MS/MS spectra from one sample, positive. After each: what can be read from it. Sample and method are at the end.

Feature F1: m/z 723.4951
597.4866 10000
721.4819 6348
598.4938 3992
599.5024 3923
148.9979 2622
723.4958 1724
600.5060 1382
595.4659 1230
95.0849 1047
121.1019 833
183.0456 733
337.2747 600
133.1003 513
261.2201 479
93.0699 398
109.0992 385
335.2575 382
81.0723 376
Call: Ion C41H72O8P+, likely [M+H]+ of C41H71O8P; structure open. Likely class: Glycerophospholipids. RT 12.1 min.
Assigned peaks: 723.4958: precursor; 599.5024: C39H67O4+; 598.4938: C39H66O4+•; 261.2201: C18H29O+; 133.1003: C10H13+; 121.1019: C9H13+; 95.0849: C7H11+
Structure candidates for C41H71O8P [M+H]+, most likely first: CCC=CCC=CCC=CCCCCCCCC(=O)OC(COC(=O)CCCCCCCC=CCC=CCCCCC)COP(=O)(O)OCC 30%; not listed 70%

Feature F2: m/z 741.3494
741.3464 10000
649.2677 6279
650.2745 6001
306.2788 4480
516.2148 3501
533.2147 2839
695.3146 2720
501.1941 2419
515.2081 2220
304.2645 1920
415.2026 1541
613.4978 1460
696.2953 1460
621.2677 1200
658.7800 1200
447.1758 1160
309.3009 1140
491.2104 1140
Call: C39H46FN8O6+ fits the precursor and fragments; [M+H]+ of C39H45FN8O6. Structure not assigned. RT 10.8 min.
Assigned peaks: 741.3464: precursor; 696.2953: C37H39FN7O6+; 650.2745: C37H37FN5O5+; 649.2677: C37H36FN5O5+•; 621.2677: C36H37N4O6+; 304.2645: C17H35FNO2+

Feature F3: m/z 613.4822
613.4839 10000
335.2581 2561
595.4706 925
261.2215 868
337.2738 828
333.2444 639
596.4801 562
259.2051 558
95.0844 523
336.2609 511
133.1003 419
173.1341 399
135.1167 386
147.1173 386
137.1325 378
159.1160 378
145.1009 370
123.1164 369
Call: The ion is C39H65O5+. RT 11.0 min.
Assigned peaks: 613.4839: precursor; 596.4801: C39H64O4+•; 595.4706: C39H63O4+; 337.2738: C21H37O3+; 335.2581: C21H35O3+; 261.2215: C18H29O+; 259.2051: C18H27O+; 159.1160: C12H15+; 147.1173: C11H15+; 145.1009: C11H13+; 137.1325: C10H17+; 135.1167: C10H15+; 133.1003: C10H13+; 123.1164: C9H15+; 95.0844: C7H11+

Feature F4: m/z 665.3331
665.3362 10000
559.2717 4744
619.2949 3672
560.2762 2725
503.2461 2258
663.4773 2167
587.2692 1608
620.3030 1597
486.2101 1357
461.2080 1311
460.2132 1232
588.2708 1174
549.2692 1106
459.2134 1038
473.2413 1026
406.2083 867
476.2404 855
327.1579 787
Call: C37H42FN8O3+ fits the precursor and fragments; [M+H]+ of C37H41FN8O3. Structure not assigned. RT 11.7 min.
Assigned peaks: 665.3362: precursor; 619.2949: C35H36FN8O2+; 588.2708: C34H34N7O3+; 549.2692: C31H33N8O2+; 503.2461: C29H32FN4O3+; 476.2404: C25H30N7O3+; 459.2134: C25H27N6O3+; 406.2083: C30H27F+•; 327.1579: C13H20FN6O3+

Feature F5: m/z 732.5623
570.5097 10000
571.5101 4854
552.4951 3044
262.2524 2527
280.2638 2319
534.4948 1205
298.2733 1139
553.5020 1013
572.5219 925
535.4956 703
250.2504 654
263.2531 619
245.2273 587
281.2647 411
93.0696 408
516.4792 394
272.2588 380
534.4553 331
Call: Ion C40H78NO10+, likely [M+H]+ of C40H77NO10; structure open. RT 11.0 min.
Assigned peaks: 572.5219: C34H70NO5+; 570.5097: C34H68NO5+; 298.2733: C18H36NO2+; 280.2638: C18H34NO+; 262.2524: C18H32N+; 93.0696: C7H9+

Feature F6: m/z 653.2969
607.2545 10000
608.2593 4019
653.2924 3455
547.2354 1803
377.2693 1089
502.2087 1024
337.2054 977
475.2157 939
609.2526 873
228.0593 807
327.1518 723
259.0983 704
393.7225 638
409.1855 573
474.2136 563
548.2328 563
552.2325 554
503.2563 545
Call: The ion is C37H41N4O7+. RT 8.8 min.
Assigned peaks: 653.2924: precursor; 607.2545: C35H35N4O6+; 503.2563: C35H35O3+; 502.2087: C29H30N2O6+•; 475.2157: C35H27N2+; 409.1855: C22H25N4O4+; 259.0983: C16H11N4+

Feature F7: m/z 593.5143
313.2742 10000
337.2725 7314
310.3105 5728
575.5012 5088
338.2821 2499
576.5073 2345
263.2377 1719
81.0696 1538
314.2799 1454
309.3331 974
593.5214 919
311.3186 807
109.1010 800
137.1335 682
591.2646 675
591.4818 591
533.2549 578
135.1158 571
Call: Ion C37H69O5+, likely [M+H]+ of C37H68O5; structure open. RT 12.5 min.
Assigned peaks: 575.5012: C37H67O4+; 337.2725: C21H37O3+; 313.2742: C19H37O3+; 135.1158: C10H15+; 109.1010: C8H13+; 81.0696: C6H9+

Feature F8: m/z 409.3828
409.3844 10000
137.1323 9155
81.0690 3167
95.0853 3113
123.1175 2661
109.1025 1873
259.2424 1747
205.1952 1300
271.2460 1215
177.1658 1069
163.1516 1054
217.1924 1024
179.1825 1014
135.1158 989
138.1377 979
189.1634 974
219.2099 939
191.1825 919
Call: The ion is C30H49+. RT 12.8 min.
Assigned peaks: 409.3844: precursor; 259.2424: C19H31+; 219.2099: C16H27+; 205.1952: C15H25+; 189.1634: C14H21+; 137.1323: C10H17+; 135.1158: C10H15+; 123.1175: C9H15+; 95.0853: C7H11+; 81.0690: C6H9+

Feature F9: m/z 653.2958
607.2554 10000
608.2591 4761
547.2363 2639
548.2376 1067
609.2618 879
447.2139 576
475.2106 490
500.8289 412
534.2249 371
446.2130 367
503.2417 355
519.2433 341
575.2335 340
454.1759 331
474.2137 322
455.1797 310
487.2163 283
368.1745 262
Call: Ion C37H41N4O7+, likely [M+H]+ of C37H40N4O7; structure open. RT 9.4 min.
Assigned peaks: 607.2554: C35H35N4O6+; 547.2363: C35H33NO5+•

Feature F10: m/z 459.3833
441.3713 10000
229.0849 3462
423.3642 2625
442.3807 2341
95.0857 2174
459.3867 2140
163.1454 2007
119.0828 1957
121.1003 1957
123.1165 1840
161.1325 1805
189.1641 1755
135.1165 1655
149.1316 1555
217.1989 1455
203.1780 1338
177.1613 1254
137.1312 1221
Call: The ion is C30H51O3+. RT 10.6 min.
Assigned peaks: 459.3867: precursor; 442.3807: C30H50O2+•; 441.3713: C30H49O2+; 189.1641: C14H21+; 161.1325: C12H17+; 149.1316: C11H17+; 135.1165: C10H15+; 123.1165: C9H15+; 121.1003: C9H13+; 95.0857: C7H11+
Structure candidates, most likely first: Panaxatriol, CC1(C)CCCC(C)(C2CCC3(C)C2C(O)CC2C4(C)CCC(O)C(C)(C)C4C(O)CC23C)O1 as [M+H-H2O]+ 6%; CC12CCCC(C)(C1)C1CCC3(C)C1C(CC1C4(C)CCC(O)C(C)(C)C4C(O)CC13C)O2 as [M+H]+ 4%; not listed 90%

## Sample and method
Organism or sample type: Citrus sinensis
Mass spectrometer: maXis 4G
Preparation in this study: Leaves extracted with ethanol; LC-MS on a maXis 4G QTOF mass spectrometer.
Material: leaf
Method: maXis 4G LC-MS
Extract: ethanol
Study: UCR citrus survivor study orchard samples 2018
Tags: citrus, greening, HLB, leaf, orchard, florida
